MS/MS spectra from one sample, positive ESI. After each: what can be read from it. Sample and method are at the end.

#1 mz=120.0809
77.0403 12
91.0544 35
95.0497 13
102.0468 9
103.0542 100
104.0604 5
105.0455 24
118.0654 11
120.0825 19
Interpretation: Ion formula C8H10N+; adduct and structure open. Estimated probability 1.00. RT 30 s.
Annotated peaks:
- 103.0542: C8H7+ (loss of NH3)
- 91.0544: C7H7+ (loss of CH3N)

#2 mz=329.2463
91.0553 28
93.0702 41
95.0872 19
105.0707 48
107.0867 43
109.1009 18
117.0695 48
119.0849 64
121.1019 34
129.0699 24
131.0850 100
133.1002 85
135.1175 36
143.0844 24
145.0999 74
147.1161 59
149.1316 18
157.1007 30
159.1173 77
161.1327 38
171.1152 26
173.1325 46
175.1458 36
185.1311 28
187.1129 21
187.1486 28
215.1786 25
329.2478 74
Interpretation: Ion formula C22H33O2+; adduct and structure open. Estimated probability 1.00. RT 447 s.
Annotated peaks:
- 329.2478: C22H33O2+ (precursor)
- 215.1786: C16H23+
- 187.1486: C14H19+
- 185.1311: C14H17+
- 173.1325: C13H17+
- 161.1327: C12H17+
- 159.1173: C12H15+
- 157.1007: C12H13+
- 149.1316: C11H17+
- 147.1161: C11H15+
- 143.0844: C11H11+
- 135.1175: C10H15+
- 133.1002: C10H13+
- 131.0850: C10H11+
- 129.0699: C10H9+
- 121.1019: C9H13+
- 119.0849: C9H11+
- 117.0695: C9H9+
- 109.1009: C8H13+
- 93.0702: C7H9+

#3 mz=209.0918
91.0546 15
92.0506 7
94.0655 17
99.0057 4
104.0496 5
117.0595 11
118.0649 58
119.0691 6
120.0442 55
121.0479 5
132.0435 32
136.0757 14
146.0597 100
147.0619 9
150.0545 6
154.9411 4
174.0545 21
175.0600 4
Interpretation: Neutral formula C10H12N2O3 ([M+H]+); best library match Kynurenine, SMILES Nc1ccccc1C(=O)CC(N)C(=O)O. (Organic oxygen compounds / Organooxygen compounds). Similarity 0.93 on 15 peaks. RT 31 s.
Annotated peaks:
- 174.0545: C10H8NO2+ (loss of H2O + NH3)
- 146.0597: C9H8NO+ (loss of CH5NO2)
- 136.0757: C8H10NO+ (piece *CC(=O)c1ccccc1N)
- 132.0435: C8H6NO+ (loss of C2H7NO2)
- 120.0442: C7H6NO+ (piece *C(=O)c1ccccc1N)
- 118.0649: C8H8N+ (loss of C2H5NO3)
- 104.0496: C7H6N+
- 94.0655: C6H8N+ (piece *c1ccccc1N)
- 91.0546: C7H7+

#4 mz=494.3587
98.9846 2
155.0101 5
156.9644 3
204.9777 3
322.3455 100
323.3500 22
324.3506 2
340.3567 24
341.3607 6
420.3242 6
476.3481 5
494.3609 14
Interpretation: Lipid LPE O-20:1 (C25H52NO6P, [M+H]+), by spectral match. Double-bond position and branching are not determined. (ether lysophosphatidylethanolamine). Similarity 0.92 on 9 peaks. RT 434 s.
Annotated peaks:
- 494.3609: C25H53NO6P+ (precursor)
- 476.3481: C25H51NO5P+ (loss of H2O)
- 420.3242: C22H47NO4P+ (loss of C3H6O2)
- 340.3567: C22H46NO+
- 322.3455: C22H44N+
- 155.0101: C3H8O5P+

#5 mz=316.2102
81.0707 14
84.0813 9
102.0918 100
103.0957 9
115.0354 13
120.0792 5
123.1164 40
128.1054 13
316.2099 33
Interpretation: C16H30NO5+; most likely C16H29NO5 as [M+H]+. No structure assigned. Class: Fatty Acyls. Estimated probability 0.91. RT 127 s.
Ranked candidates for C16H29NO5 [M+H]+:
- 0.11 COC(=O)CCC(=O)OCCN1C(C)(C)CC(O)CC1(C)C
- 0.03 CC1(C)CC(OC(=O)CCCC(=O)O)CC(C)(C)N1CCO (in silico)
- 0.03 COC(=O)CCC(=O)OC1CC(C)(C)N(CCO)C(C)(C)C1 (in silico)
- 0.83 not listed
Annotated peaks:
- 316.2099: C16H30NO5+ (precursor)
- 123.1164: C9H15+
- 102.0918: C5H12NO+
- 84.0813: C5H10N+
- 81.0707: C6H9+

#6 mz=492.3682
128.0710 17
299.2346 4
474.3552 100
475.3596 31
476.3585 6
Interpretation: C29H50NO5+; most likely C29H49NO5 as [M+H]+. No structure assigned. Class: Steroids and steroid derivatives. Estimated probability 0.91. RT 234 s.
Annotated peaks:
- 474.3552: C29H48NO4+ (loss of H2O)
- 128.0710: C6H10NO2+

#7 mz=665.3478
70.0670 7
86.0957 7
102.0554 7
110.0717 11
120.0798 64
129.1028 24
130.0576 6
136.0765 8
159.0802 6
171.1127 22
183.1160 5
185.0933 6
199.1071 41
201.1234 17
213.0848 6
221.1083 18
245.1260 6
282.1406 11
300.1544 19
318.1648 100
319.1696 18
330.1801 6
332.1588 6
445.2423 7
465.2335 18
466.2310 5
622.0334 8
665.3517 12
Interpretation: C31H49N6O10+; most likely C31H48N6O10 as [M+H]+. No structure assigned. Class: Polypeptides. Estimated probability 0.93. RT 200 s.
Annotated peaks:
- 665.3517: C31H49N6O10+ (precursor)
- 465.2335: C22H33N4O7+
- 332.1588: C17H22N3O4+
- 330.1801: C18H24N3O3+
- 318.1648: C13H24N3O6+
- 300.1544: C13H22N3O5+
- 282.1406: C8H20N5O6+
- 201.1234: C9H17N2O3+
- 199.1071: C9H15N2O3+
- 183.1160: C14H15+
- 171.1127: C8H15N2O2+
- 159.0802: C11H11O+
- 120.0798: C8H10N+
- 110.0717: C5H8N3+
- 102.0554: C4H8NO2+
- 86.0957: C5H12N+

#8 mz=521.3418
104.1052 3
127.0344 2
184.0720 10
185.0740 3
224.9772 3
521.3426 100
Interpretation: Not annotated. RT 416 s.

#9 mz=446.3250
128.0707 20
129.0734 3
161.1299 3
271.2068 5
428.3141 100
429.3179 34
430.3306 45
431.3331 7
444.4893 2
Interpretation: Ion formula C27H44NO4+; adduct and structure open. Class: Steroids and steroid derivatives. Estimated probability 0.99. RT 257 s.
Annotated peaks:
- 428.3141: C27H42NO3+ (loss of H2O)
- 128.0707: C6H10NO2+

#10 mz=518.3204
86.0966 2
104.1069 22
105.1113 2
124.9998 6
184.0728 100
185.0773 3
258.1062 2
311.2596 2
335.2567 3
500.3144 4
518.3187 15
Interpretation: LPC 18:3, C26H48NO7P, [M+H]+; lysophosphatidylcholine by its class-specific fragments. Double-bond position and branching are not determined. RT 349 s.
Annotated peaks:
- 518.3187: C26H49NO7P+ (precursor)
- 500.3144: C26H47NO6P+ (loss of H2O)
- 184.0728: C5H15NO4P+
- 124.9998: C2H6O4P+
- 104.1069: C5H14NO+

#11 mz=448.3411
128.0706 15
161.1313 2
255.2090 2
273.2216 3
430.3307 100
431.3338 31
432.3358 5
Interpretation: Ion formula C27H46NO4+; adduct and structure open. Class: Steroids and steroid derivatives. Estimated probability 1.00. RT 253 s.
Annotated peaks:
- 430.3307: C27H44NO3+ (loss of H2O)
- 128.0706: C6H10NO2+

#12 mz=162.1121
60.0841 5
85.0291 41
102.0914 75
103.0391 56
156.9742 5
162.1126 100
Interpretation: Ion formula C7H16NO3+; adduct and structure open. Estimated probability 1.00. RT 16 s.
Annotated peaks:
- 162.1126: C7H16NO3+ (precursor)
- 103.0391: C4H7O3+ (loss of C3H9N)
- 102.0914: C5H12NO+ (loss of C2H4O2)
- 85.0291: C4H5O2+ (loss of C3H11NO)

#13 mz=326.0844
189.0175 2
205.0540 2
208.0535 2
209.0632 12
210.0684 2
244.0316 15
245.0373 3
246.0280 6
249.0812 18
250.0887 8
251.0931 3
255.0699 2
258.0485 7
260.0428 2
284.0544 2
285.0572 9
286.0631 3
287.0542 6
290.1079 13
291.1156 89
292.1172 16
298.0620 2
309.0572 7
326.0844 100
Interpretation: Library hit: Midazolam; C18H13ClFN3; [M+H]+; Cc1ncc2n1-c1ccc(Cl)cc1C(c1ccccc1F)=NC2. RT 238 s.
Annotated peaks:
- 326.0844: C18H14ClFN3+ (precursor)
- 309.0572: C18H11ClFN2+ (loss of NH3)
- 291.1156: C18H14FN3+•
- 290.1079: C18H13FN3+ (loss of HCl)
- 285.0572: C16H11ClFN2+ (loss of C2H3N)
- 258.0485: C15H10ClFN+ (loss of C3H4N2)
- 249.0812: C16H10FN2+ (loss of C2H4ClN)
- 244.0316: C14H8ClFN+ (loss of C4H6N2)
- 209.0632: C14H8FN+•

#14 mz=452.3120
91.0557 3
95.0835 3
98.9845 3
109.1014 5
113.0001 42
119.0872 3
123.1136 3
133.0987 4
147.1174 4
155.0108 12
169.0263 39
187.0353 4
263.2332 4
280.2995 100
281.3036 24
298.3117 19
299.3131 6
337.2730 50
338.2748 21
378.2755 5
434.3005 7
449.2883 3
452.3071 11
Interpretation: C22H47NO6P+; most likely C22H46NO6P as [M+H]+. No structure assigned. Class: Glycerophospholipids. Estimated probability 0.97. RT 388 s.
Annotated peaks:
- 434.3005: C22H45NO5P+ (loss of H2O)
- 378.2755: C19H41NO4P+ (loss of C3H6O2)
- 337.2730: C21H37O3+
- 280.2995: C19H38N+
- 169.0263: C4H10O5P+
- 155.0108: C3H8O5P+
- 147.1174: C11H15+
- 113.0001: CH6O4P+
- 109.1014: C8H13+

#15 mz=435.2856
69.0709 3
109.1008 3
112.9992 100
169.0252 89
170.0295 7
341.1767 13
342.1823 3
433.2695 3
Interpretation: C22H44O6P+; most likely C22H43O6P as [M+H]+. No structure assigned. Estimated probability 0.94. RT 432 s.
Ranked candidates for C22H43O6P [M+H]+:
- 0.15 CCCCCCCCC=CCCCCCCC=COCC(O)COP(=O)(O)OC (in silico)
- 0.85 not listed
Annotated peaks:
- 169.0252: C4H10O5P+
- 112.9992: CH6O4P+

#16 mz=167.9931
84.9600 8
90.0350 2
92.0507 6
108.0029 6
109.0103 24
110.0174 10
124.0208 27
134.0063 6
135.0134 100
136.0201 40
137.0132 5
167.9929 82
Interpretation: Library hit: 2-Mercaptobenzothiazole; C7H5NS2; [M+H]+; S=c1[nH]c2ccccc2s1. No standard was run, so an isomer is possible. Compound class: Organoheterocyclic compounds / Benzothiazoles. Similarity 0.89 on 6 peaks. RT 230 s.
Annotated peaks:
- 167.9929: C7H6NS2+ (precursor)
- 135.0134: C7H5NS+•
- 124.0208: C6H6NS+ (loss of CS)
- 110.0174: C6H6S+•
- 109.0103: C6H5S+ (loss of CHNS)

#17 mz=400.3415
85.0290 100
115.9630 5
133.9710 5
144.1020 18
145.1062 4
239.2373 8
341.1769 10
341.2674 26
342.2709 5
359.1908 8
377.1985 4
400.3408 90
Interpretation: Fragments are those of a acylcarnitine. Mass fits CAR 16:0, C23H45NO4, as [M+H]+. Branching and the place of the chain on the backbone are not determined. RT 390 s.
Annotated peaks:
- 400.3408: C23H46NO4+ (precursor)
- 341.2674: C20H37O4+ (loss of C3H9N)
- 239.2373: C16H31O+
- 144.1020: C7H14NO2+
- 85.0290: C4H5O2+

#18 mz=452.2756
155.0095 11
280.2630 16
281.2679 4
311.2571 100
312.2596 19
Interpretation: Level 3: LPE 16:1 | C21H42NO7P | [M+H]+. RT 350 s.
Annotated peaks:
- 311.2571: C19H35O3+
- 280.2630: C18H34NO+
- 155.0095: C3H8O5P+

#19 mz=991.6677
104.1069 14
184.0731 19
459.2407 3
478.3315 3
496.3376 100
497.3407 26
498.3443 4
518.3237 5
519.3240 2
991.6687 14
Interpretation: Ion formula C48H101N2O14P2+; adduct and structure open. Class: Glycerophospholipids. Estimated probability 0.98. RT 373 s.
Annotated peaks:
- 991.6687: C48H101N2O14P2+ (precursor)
- 496.3376: C24H51NO7P+
- 184.0731: C5H15NO4P+
- 104.1069: C5H14NO+

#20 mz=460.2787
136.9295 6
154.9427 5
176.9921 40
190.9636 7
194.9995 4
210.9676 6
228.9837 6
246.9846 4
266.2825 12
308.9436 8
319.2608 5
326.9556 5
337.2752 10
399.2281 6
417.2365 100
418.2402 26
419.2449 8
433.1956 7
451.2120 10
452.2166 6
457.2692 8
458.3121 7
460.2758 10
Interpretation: [M+Na]+ of LPE O-16:1, C21H44NO6P. This ion alone may not settle the call. Estimated probability 0.91. RT 379 s.
Annotated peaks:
- 460.2758: C21H44NNaO6P+ (precursor)
- 417.2365: C19H39NaO6P+ (loss of C2H5N)
- 399.2281: C19H37NaO5P+ (loss of C2H7NO)
- 319.2608: C19H36NaO2+
- 266.2825: C18H36N+
- 176.9921: C3H7NaO5P+

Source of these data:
Organism or sample type: Homo sapiens
MS platform: impact
Study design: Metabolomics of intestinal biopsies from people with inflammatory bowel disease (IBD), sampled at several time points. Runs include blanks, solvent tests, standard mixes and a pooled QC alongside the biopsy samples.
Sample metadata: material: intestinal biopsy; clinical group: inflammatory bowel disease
